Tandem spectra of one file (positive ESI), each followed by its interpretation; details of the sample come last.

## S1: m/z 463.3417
137.095,7 <C9H13O+>; 151.076,100 <C9H11O2+>; 152.075,8; 165.091,66 <C10H13O2+>; 177.091,6 <C11H13O2+>; 191.107,10 <C12H15O2+>
203.137,6; 205.124,8; 427.325,5; 461.327,11
Result: Ion formula C28H47O5+; adduct and structure open. (p = 0.97). Retention 449 s.

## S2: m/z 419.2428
95.085,12 <C7H11+>; 107.087,11; 123.116,20 <C9H15+>; 154.061,13; 181.085,13 <C10H13O3+>; 189.090,12 <C12H13O2+>
197.081,100 <C10H13O4+>; 201.163,19 <C15H21+>; 231.101,12 <C14H15O3+>; 399.326,20
Result: Ion formula C24H35O6+; adduct and structure open. Class: Prenol lipids. (p = 0.99). Retention 414 s.

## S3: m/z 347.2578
119.085,48 <C9H11+>; 121.101,41 <C9H13+>; 133.100,52; 147.117,67 <C11H15+>; 149.132,38 <C11H17+>; 161.131,100 <C12H17+>
173.131,56; 175.145,50; 255.210,100 <C19H27+>; 329.246,52 <C22H33O2+>
Result: Ion formula C22H35O3+; adduct and structure open. (p = 1.00). Retention 292 s.
Chance of each structure: CC1C(=O)OC2CC3C4CCC5CC(O)CCC5(C)C4CCC3(C)C21 as [M+H]+: 0.13 | Dinordeoxycholic acid, CC(C(=O)O)C1CCC2C3CCC4CC(O)CCC4(C)C3CC(O)C12C as [M+H-H2O]+: 0.06 | Bis-nor-chenodeoxycholic-acid, CC(C(=O)O)C1CCC2C3C(O)CC4CC(O)CCC4(C)C3CCC12C as [M+H-H2O]+: 0.04 | something else: 0.77

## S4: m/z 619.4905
321.240,100 <C18H34NaO3+>; 322.243,20; 323.246,2; 393.970,3; 415.973,2; 455.988,3
475.995,4; 477.989,7; 540.006,17; 558.017,6
Result: Ion formula C36H68NaO6+; adduct and structure open. (p = 0.90). Retention 443 s.

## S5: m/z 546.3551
110.072,36 <C5H8N3+>; 120.080,9 <C8H10N+>; 156.077,100 <C6H10N3O2+>; 157.078,12; 159.091,11 <C10H11N2+>; 235.109,9
510.334,9; 528.342,11 <C30H46N3O5+>; 529.346,9; 546.353,99 <precursor>
Result: C30H48N3O6+; most likely C30H47N3O6 as [M+H]+. No structure assigned. (p = 0.92). Retention 231 s.
Chance of each structure for C30H47N3O6 [M+H]+: CC(CCC(=O)O)C1CCC2C3C(O)CC4CC(NC(Cc5cnc[nH]5)C(=O)O)CCC4(C)C3CC(O)C12C: 0.21 | His-CA, CC(CCC(=O)NC(Cc1cnc[nH]1)C(=O)O)C1CCC2C3C(O)CC4CC(O)CCC4(C)C3CC(O)C12C: 0.07 | His-bMCA, CC(CCC(=O)NC(Cc1cnc[nH]1)C(=O)O)C1CCC2C3C(O)C(O)C4CC(O)CCC4(C)C3CCC12C (in silico): 0.07 | something else: 0.65

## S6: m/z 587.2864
297.121,11 <C14H19NO6+•>; 346.192,12; 348.207,12 <C22H26N3O+>; 421.236,12; 462.201,38 <C26H28N3O5+>; 463.209,33 <C26H29N3O5+•>
464.218,100 <C26H30N3O5+>; 465.225,63; 466.231,25; 587.286,12 <precursor>
Result: C33H39N4O6+; most likely C33H38N4O6 as [M+H]+. No structure assigned. Class: Tetrapyrroles and derivatives. (p = 0.94). Retention 277 s.
Chance of each structure for C33H38N4O6 [M+H]+: C=CC1=C(C)C(Cc2[nH]c(C=c3[nH]c(=CC4=NC(=O)C(C)C4=CC)c(C)c3CCC(=O)O)c(CCC(=O)O)c2C)NC1=O: 0.30 | something else: 0.70

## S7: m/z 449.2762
86.097,24; 120.081,100 <C8H10N+>; 121.084,16; 143.118,45 <C7H15N2O+>; 159.089,5; 166.085,5
171.114,11; 177.102,11 <C10H13N2O+>; 255.213,5; 279.170,10 <C15H23N2O3+>
Result: C23H37N4O5+; most likely C23H36N4O5 as [M+H]+. No structure assigned. Class: Polypeptides. (p = 0.91). Retention 231 s.

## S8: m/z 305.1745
151.075,100 <C9H11O2+>; 175.076,22 <C11H11O2+>; 177.092,31 <C11H13O2+>; 189.090,71 <C12H13O2+>; 190.095,23; 191.106,60 <C12H15O2+>
203.106,30 <C13H15O2+>; 215.119,41; 224.125,43; 243.149,49
Result: Ion formula C18H25O4+; adduct and structure open. (p = 0.97). Retention 286 s.
Chance of each structure for C18H24O4 [M+H]+: CCC(C1CCc2cc(OC)ccc2C1=O)C(C)(C)C(=O)O: 0.04 | CCCCCCC(=CC1=C(C)C(=O)C(C)=C(C)C1=O)C(=O)O: 0.04 | CCCCC(=CC1=C(C)C(=O)C(C)=C(C)C1=O)C(=O)COC: 0.04 | something else: 0.88

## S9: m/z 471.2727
98.984,6 <H4O4P+>; 109.101,3; 155.010,12 <C3H8O5P+>; 173.022,5; 247.056,3; 299.258,100 <C18H35O3+>
300.261,20; 301.262,2; 471.271,3 <precursor>
Result: Lipid LPG 15:0 (C21H43O9P, [M+H]+); chains and positions are not fixed. (p = 0.96). Retention 372 s.

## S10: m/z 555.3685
95.086,8 <C7H11+>; 135.117,5 <C10H15+>; 154.061,6; 181.085,10 <C10H13O3+>; 197.081,100 <C10H13O4+>; 198.085,13
231.102,5 <C14H15O3+>; 237.112,11 <C13H17O4+>; 263.127,6 <C15H19O4+>; 537.358,6 <C34H49O5+>
Result: Ion formula C34H51O6+; adduct and structure open. (p = 0.94). Retention 530 s.

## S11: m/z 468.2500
211.125,2; 271.145,3; 285.159,14 <C17H21N2O2+>; 286.163,5; 343.166,16 <C19H23N2O4+>; 344.174,100 <C19H24N2O4+•>
345.176,21; 346.177,4; 468.249,9 <precursor>
Result: Ion formula C26H34N3O5+; adduct and structure open. May be an in-source fragment. (p = 0.93). Retention 232 s.

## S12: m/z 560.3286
86.097,38 <C5H12N+>; 132.102,40 <C6H14NO2+>; 185.165,100 <C10H21N2O+>; 199.071,18 <C8H11N2O4+>; 201.123,26 <C9H17N2O3+>; 213.159,67 <C11H21N2O2+>
219.134,42 <C9H19N2O4+>; 229.118,20 <C10H17N2O4+>; 330.164,22; 342.201,21 <C16H28N3O5+>
Result: C25H46N5O9+; most likely C25H45N5O9 as [M+H]+. No structure assigned. (p = 0.97). Retention 183 s.

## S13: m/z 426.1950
137.096,11 <C9H13O+>; 147.123,8; 149.096,13 <C10H13O+>; 165.091,100 <C10H13O2+>; 166.095,12; 189.089,14
203.106,38 <C13H15O2+>; 205.124,9; 283.169,12 <C19H23O2+>; 301.178,13 <C19H25O3+>
Result: Ion formula C21H32NO6S+; adduct and structure open. (p = 0.90). Retention 252 s.

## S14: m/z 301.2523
107.085,47 <C8H11+>; 109.102,37 <C8H13+>; 121.101,44 <C9H13+>; 133.101,43 <C10H13+>; 135.115,41; 147.116,67 <C11H15+>
149.132,47 <C11H17+>; 161.132,63 <C12H17+>; 173.132,38 <C13H17+>; 283.242,100 <C21H31+>
Result: Ion formula C21H33O+; adduct and structure open. (p = 1.00). Retention 404 s.

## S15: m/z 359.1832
119.086,3 <C9H11+>; 133.102,5; 135.118,5; 159.118,3; 165.083,5; 247.167,4 <C14H24NaO2+>
341.172,26 <C19H26NaO4+>; 342.179,4 <C19H27NaO4+•>; 357.270,8; 359.183,100 <precursor>
Result: Ion formula C19H28NaO5+; adduct and structure open. (p = 0.92). Retention 312 s.

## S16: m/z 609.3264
331.163,11 <C15H25NO7+•>; 358.152,17 <C19H22N2O5+•>; 359.160,100 <C19H23N2O5+>; 360.164,42; 464.219,11; 466.233,41 <C26H32N3O5+>
467.235,29; 468.247,20 <C26H34N3O5+>; 485.252,21 <C28H37O7+>; 591.314,12
Result: C33H45N4O7+; most likely C33H44N4O7 as [M+H]+. No structure assigned. (p = 0.96). Retention 237 s.

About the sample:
Organism or sample type: Mus musculus
Mass spectrometer: impact
Preparation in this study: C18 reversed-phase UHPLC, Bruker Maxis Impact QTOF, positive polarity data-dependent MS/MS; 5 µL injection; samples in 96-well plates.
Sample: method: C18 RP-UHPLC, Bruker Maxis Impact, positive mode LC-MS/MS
